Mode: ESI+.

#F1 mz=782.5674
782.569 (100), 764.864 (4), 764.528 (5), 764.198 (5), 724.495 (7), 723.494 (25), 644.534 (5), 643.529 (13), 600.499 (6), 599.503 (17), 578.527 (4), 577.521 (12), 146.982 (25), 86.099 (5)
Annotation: Ion C42H82NNaO8P+, likely [M+Na]+ of C42H82NO8P; structure open. Likely class: Glycerophospholipids. Retention 14.6 min.
Fragment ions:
  782.569: C42H82NNaO8P+ precursor
  723.494: C39H73NaO8P+
  600.499: C36H67NNaO4+
  146.982: C2H5NaO4P+

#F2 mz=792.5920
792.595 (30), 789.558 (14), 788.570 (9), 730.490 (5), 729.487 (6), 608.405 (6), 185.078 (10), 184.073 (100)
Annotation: [M+H]+ of PC O-38:6, C46H82NO7P (rule-based lipid annotation). Retention 12.0 min.
Fragment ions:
  792.595: C46H83NO7P+ precursor
  608.405: C34H59NO6P+
  184.073: C5H15NO4P+

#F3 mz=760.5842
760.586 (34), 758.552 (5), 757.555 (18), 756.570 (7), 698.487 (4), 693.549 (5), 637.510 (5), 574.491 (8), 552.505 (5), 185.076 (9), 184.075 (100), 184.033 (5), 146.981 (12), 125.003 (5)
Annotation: [M+H]+ of PC 34:1, C42H82NO8P. Retention 13.8 min.
Fragment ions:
  760.586: C42H83NO8P+ precursor
  693.549: C38H78O8P+
  574.491: C33H69NO4P+

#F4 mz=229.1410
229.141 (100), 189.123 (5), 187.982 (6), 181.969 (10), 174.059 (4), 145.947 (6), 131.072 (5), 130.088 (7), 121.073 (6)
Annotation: Not annotated. Retention 12.6 min.

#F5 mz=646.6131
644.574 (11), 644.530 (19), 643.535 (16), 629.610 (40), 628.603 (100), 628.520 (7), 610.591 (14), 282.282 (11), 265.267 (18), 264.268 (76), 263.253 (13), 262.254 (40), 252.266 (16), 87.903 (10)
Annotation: [M+H]+ of Cer 42:3;O2, C42H79NO3 (rule-based lipid annotation). Retention 14.4 min.
Fragment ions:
  628.603: C42H78NO2+
  610.591: C42H76NO+
  282.282: C18H36NO+
  264.268: C18H34N+
  262.254: C18H32N+
  252.266: C17H34N+

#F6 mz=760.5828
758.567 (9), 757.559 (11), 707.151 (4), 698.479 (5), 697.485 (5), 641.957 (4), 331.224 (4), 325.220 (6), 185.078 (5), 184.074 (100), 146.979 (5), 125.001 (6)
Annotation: [M+H]+ of PC 34:1, C42H82NO8P. Retention 14.4 min.
Fragment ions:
  331.224: C21H31O3+
  125.001: C2H6O4P+

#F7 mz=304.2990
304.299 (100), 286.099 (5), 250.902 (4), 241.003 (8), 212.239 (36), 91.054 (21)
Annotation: Composition C21H38N+; not identified further. Likely class: Benzene and substituted derivatives. Retention 14.6 min.
Fragment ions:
  304.299: C21H38N+ precursor
  212.239: C14H30N+
  91.054: C7H7+

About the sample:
Mass spectrometer: maXis
Study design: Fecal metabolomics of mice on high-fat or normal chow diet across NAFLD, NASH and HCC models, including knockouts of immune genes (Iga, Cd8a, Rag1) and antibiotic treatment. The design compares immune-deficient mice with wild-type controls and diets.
Run type: blank
Method: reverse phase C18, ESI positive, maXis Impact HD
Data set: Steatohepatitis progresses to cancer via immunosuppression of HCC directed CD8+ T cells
